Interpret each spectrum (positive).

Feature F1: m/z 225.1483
'71.049': 30 [C4H7O+]; '91.054': 30 [C7H7+]; '93.070': 30 [C7H9+]; '95.049': 35 [C6H7O+];
'95.085': 44 [C7H11+]; '99.044': 76 [C5H7O2+]; '107.085': 34 [C8H11+]; '109.065': 31 [C7H9O+];
'111.080': 42 [C7H11O+]; '119.085': 46 [C9H11+]; '121.101': 54 [C9H13+]; '123.080': 83 [C8H11O+];
'125.096': 27 [C8H13O+]; '149.096': 54 [C10H13O+ loss of C3H8O2]; '161.096': 34 [C11H13O+ loss of C2H8O2]; '161.132': 29 [C12H17+ loss of CH2O2 + H2O];
'165.091': 33 [C10H13O2+ loss of C3H8O]; '179.106': 28 [C11H15O2+ loss of C2H6O]; '189.127': 28 [C13H17O+ loss of 2 H2O]; '207.100': 38;
'207.137': 100 [C13H19O2+ loss of H2O]; '225.145': 43
ID: The ion is C13H21O3+. RT 2.6 min.

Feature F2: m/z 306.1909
'87.044': 49 [C4H7O2+]; '91.054': 100 [C7H7+]; '97.065': 23 [C6H9O+]; '99.044': 31 [C5H7O2+];
'101.060': 40 [C5H9O2+]; '111.080': 41 [C7H11O+]; '113.060': 78 [C6H9O2+]; '114.063': 43;
'123.080': 23 [C8H11O+]; '143.070': 25 [C7H11O3+]; '149.096': 24 [C10H13O+]; '151.075': 22 [C9H11O2+];
'153.091': 45 [C9H13O2+]; '171.101': 42 [C9H15O3+]; '175.098': 27 [C11H13NO+•]; '188.128': 25 [C9H18NO3+];
'207.138': 62 [C13H19O2+ loss of CH9NO4]; '214.143': 46 [C11H20NO3+ loss of C3H8O3]; '225.148': 28 [C13H21O3+ loss of CH7NO3]; '243.121': 40 [C12H19O5+ loss of C2H9NO];
'243.159': 26 [C13H23O4+ loss of CH5NO2]; '271.117': 57
ID: The ion is C14H28NO6+. RT 2.6 min.

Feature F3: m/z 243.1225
'57.034': 4 [C3H5O+]; '79.054': 8 [C6H7+]; '81.070': 16 [C6H9+]; '95.049': 4;
'95.085': 23 [C7H11+]; '99.044': 4 [C5H7O2+]; '101.023': 3; '105.070': 13 [C8H9+];
'107.085': 5 [C8H11+]; '123.080': 100 [C8H11O+]; '124.084': 4; '125.096': 5 [C8H13O+];
'133.064': 3; '141.091': 20 [C8H13O2+]; '149.096': 3; '151.075': 39 [C9H11O2+ loss of C3H8O3];
'153.091': 3; '169.086': 13 [C9H13O3+ loss of C3H6O2]; '170.117': 6; '187.096': 21 [C9H15O4+ loss of C3H4O];
'207.137': 4; '243.122': 33 [C12H19O5+ (precursor)]
ID: The ion is C12H19O5+. RT 2.6 min.

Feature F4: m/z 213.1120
'83.085': 32 [C6H11+]; '93.070': 15 [C7H9+]; '95.049': 10 [C6H7O+]; '95.085': 16 [C7H11+];
'107.085': 18 [C8H11+]; '111.080': 23 [C7H11O+]; '121.101': 10 [C9H13+ loss of C2H4O4]; '125.096': 11 [C8H13O+ loss of C3H4O3];
'131.086': 9 [C10H11+ loss of CH6O4]; '135.080': 15 [C9H11O+ loss of C2H6O3]; '149.096': 28 [C10H13O+ loss of CH2O2 + H2O]; '153.091': 23 [C9H13O2+ loss of C2H4O2];
'157.086': 14 [C8H13O3+ loss of C3H4O]; '167.070': 23 [C9H11O3+ loss of C2H6O]; '167.106': 21 [C10H15O2+ loss of CH2O2]; '168.101': 33;
'169.086': 13 [C9H13O3+ loss of C2H4O]; '175.096': 25 [C8H15O4+ loss of C3H2]; '177.091': 36 [C11H13O2+ loss of 2 H2O]; '195.101': 28 [C11H15O3+ loss of H2O];
'196.095': 9; '213.111': 100 [C11H17O4+ (precursor)]
ID: Ion C11H17O4+, likely [M+H]+ of C11H16O4; structure open. RT 2.7 min.
Structure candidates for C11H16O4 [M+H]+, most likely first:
34% 8-oxo-8-prop-2-ynoxyoctanoic acid, C#CCOC(=O)CCCCCCC(=O)O
66% none of these

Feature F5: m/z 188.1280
'55.054': 4; '67.054': 4 [C5H7+]; '79.054': 5 [C6H7+]; '81.070': 4;
'83.085': 10 [C6H11+]; '87.044': 4 [C4H7O2+]; '93.070': 4; '95.085': 3;
'97.101': 22 [C7H13+ loss of C2H5NO3]; '107.085': 24 [C8H11+ loss of CH7NO3]; '109.101': 3; '115.039': 4;
'123.080': 6 [C8H11O+ loss of CH7NO2]; '124.112': 10 [C8H14N+ loss of CH2O2 + H2O]; '125.096': 32 [C8H13O+ loss of CH5NO2]; '135.080': 21 [C9H11O+ loss of 2 H2O + NH3];
'142.122': 20 [C8H16NO+ loss of CH2O2]; '152.107': 6 [C9H14NO+ loss of 2 H2O]; '153.091': 18 [C9H13O2+ loss of H2O + NH3]; '170.117': 100 [C9H16NO2+ loss of H2O];
'171.101': 3; '171.120': 6
ID: The ion is C9H18NO3+. Class: Fatty Acyls. RT 2.6 min.

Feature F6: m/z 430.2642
'70.065': 8; '72.081': 10; '84.044': 8; '86.096': 25;
'87.044': 26 [C4H7O2+]; '89.060': 66 [C4H9O2+]; '103.039': 100 [C4H7O3+]; '129.055': 6 [C6H9O3+];
'131.070': 15 [C6H11O3+]; '133.086': 66 [C6H13O3+]; '140.068': 6; '147.065': 17 [C6H11O4+];
'163.097': 7 [C7H15O4+]; '175.096': 10 [C8H15O4+]; '177.112': 25 [C8H17O4+]; '191.091': 12 [C8H15O5+];
'235.117': 13 [C10H19O6+]; '339.199': 6; '367.195': 11 [C16H31O9+ loss of C2H9NO]; '385.206': 62 [C16H33O10+ loss of C2H7N];
'386.209': 11; '430.265': 34 [C18H40NO10+ (precursor)]
ID: The ion is C18H40NO10+. RT 2.6 min.

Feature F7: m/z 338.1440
'57.034': 9 [C3H5O+]; '75.044': 6 [C3H7O2+]; '87.044': 18 [C4H7O2+]; '89.059': 4 [C4H9O2+];
'93.054': 5 [C3H9O3+]; '99.044': 6 [C5H7O2+]; '101.023': 14 [C4H5O3+]; '101.060': 14 [C5H9O2+];
'111.044': 24 [C6H7O2+]; '115.039': 29 [C5H7O3+]; '129.054': 21 [C6H9O3+]; '143.070': 4;
'145.049': 9 [C6H9O4+]; '147.065': 11 [C6H11O4+]; '171.065': 11 [C8H11O4+]; '175.060': 52 [C7H11O5+];
'185.081': 24 [C9H13O4+]; '189.076': 63 [C8H13O5+]; '203.091': 57 [C9H15O5+]; '285.097': 6 [C13H17O7+ loss of 2 H2O + NH3];
'303.107': 100 [C13H19O8+ loss of H2O + NH3]; '304.110': 8
ID: Ion C13H24NO9+, likely [M+NH4]+ of C13H20O9; structure open. RT 2.6 min.

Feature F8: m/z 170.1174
'55.054': 30 [C4H7+]; '67.054': 24 [C5H7+]; '69.033': 10 [C4H5O+]; '79.054': 34 [C6H7+ loss of C3H9NO2];
'81.070': 15 [C6H9+ loss of C3H7NO2]; '83.085': 61 [C6H11+ loss of C3H5NO2]; '86.060': 12 [C4H8NO+ loss of C5H8O]; '89.071': 12;
'93.070': 20 [C7H9+ loss of C2H7NO2]; '97.007': 11; '97.101': 98 [C7H13+ loss of C2H3NO2]; '100.112': 11 [C6H14N+ loss of C3H2O2];
'107.085': 92 [C8H11+ loss of CH5NO2]; '109.101': 14 [C8H13+ loss of CH3NO2]; '124.112': 62 [C8H14N+ loss of CH2O2]; '125.096': 100 [C8H13O+ loss of CH3NO];
'130.008': 11; '135.080': 46 [C9H11O+ loss of H2O + NH3]; '142.122': 40 [C8H16NO+ loss of CO]; '148.018': 27;
'153.091': 26 [C9H13O2+ loss of NH3]; '170.117': 89 [C9H16NO2+ (precursor)]
ID: The ion is C9H16NO2+. RT 2.6 min.

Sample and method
Source given for the study: built environment
MS platform: Q Exactive
Sample: setting: research building; material: metal surface swab; method: C18 positive ESI Q Exactive Plus; surface location: stair_handrail; extract: 50% ethanol
Project: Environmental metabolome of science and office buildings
